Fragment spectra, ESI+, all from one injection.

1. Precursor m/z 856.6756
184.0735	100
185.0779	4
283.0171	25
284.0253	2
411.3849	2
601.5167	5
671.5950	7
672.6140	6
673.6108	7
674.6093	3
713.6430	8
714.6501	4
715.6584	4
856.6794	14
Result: Formula only (level 4): ion C49H95NO8P+; adduct uncertain. Eluted at 555 s.
Assigned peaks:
- 856.6794 = C49H95NO8P+ (precursor)
- 715.6584 = C47H87O4+
- 713.6430 = C47H85O4+
- 673.6108 = C44H81O4+
- 671.5950 = C44H79O4+
- 601.5167 = C39H69O4+
- 184.0735 = C5H15NO4P+

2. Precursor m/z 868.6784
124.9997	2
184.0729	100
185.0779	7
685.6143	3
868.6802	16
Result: Level 3: PC 42:3 | C50H94NO8P | [M+H]+. Sum composition; the individual chains are not resolved. Eluted at 625 s.
Assigned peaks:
- 868.6802 = C50H95NO8P+ (precursor)
- 184.0729 = C5H15NO4P+

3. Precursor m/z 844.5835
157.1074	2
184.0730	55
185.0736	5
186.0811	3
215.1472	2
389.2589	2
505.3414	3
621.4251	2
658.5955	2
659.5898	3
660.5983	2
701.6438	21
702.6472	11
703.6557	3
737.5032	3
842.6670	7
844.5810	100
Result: The ion is best explained as C49H83NO8P+. Eluted at 632 s.
Assigned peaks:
- 844.5810 = C49H83NO8P+ (precursor)
- 184.0730 = C5H15NO4P+

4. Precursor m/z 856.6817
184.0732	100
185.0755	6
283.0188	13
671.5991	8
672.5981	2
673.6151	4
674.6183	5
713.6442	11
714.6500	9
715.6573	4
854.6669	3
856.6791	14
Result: Formula only (level 4): ion C49H95NO8P+; adduct uncertain. Eluted at 591 s.
Assigned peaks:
- 856.6791 = C49H95NO8P+ (precursor)
- 715.6573 = C47H87O4+
- 714.6500 = C43H89NO4P+
- 713.6442 = C47H85O4+
- 674.6183 = C40H85NO4P+
- 671.5991 = C44H79O4+
- 184.0732 = C5H15NO4P+

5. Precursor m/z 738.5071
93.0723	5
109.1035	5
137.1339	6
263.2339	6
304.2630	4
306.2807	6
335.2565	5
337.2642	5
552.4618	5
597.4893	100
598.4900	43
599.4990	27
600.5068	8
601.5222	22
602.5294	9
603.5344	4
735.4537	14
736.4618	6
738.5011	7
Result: [M+H]+ of PE 36:5, C41H72NO8P (rule-based lipid annotation). Only the total of carbons and double bonds is known. Eluted at 607 s.
Assigned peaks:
- 738.5011 = C41H73NO8P+ (precursor)
- 601.5222 = C39H69O4+
- 597.4893 = C39H65O4+
- 552.4618 = C33H62NO5+
- 306.2807 = C20H36NO+
- 304.2630 = C20H34NO+

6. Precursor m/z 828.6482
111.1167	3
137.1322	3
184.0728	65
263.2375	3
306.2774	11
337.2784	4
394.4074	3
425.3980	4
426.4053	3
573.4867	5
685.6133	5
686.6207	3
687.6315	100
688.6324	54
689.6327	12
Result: The ion is C47H91NO8P+. Class: Glycerophospholipids. (p = 0.99). Eluted at 569 s.
Assigned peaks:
- 687.6315 = C45H83O4+
- 685.6133 = C45H81O4+
- 573.4867 = C37H65O4+
- 184.0728 = C5H15NO4P+

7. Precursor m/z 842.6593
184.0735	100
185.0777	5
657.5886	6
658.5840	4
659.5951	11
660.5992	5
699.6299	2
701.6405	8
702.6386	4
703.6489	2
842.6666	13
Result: The ion is C48H93NO8P+. Class: Glycerophospholipids. (p = 0.99). Eluted at 565 s.
Assigned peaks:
- 842.6666 = C48H93NO8P+ (precursor)
- 659.5951 = C43H79O4+
- 184.0735 = C5H15NO4P+

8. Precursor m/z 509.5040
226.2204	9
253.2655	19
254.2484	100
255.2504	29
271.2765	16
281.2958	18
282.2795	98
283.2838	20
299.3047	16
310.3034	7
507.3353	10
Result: Ion C32H65N2O2+, likely [M+H]+ of C32H64N2O2; structure open. Class: Fatty Acyls. (p = 0.94). Eluted at 671 s.
Assigned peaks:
- 299.3047 = C18H39N2O+
- 282.2795 = C18H36NO+
- 281.2958 = C18H37N2+
- 254.2484 = C16H32NO+
Structure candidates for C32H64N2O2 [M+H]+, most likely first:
- N-[2-(tetradecanoylamino)ethyl]hexadecanamide, CCCCCCCCCCCCCCCC(=O)NCCNC(=O)CCCCCCCCCCCCC: 0.50
- none of these: 0.50

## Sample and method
Mass spectrometer: maXis
Run type: blank
Method: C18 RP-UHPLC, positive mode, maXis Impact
Data set: GFOP - Food - Plate11 grain nut
Accession: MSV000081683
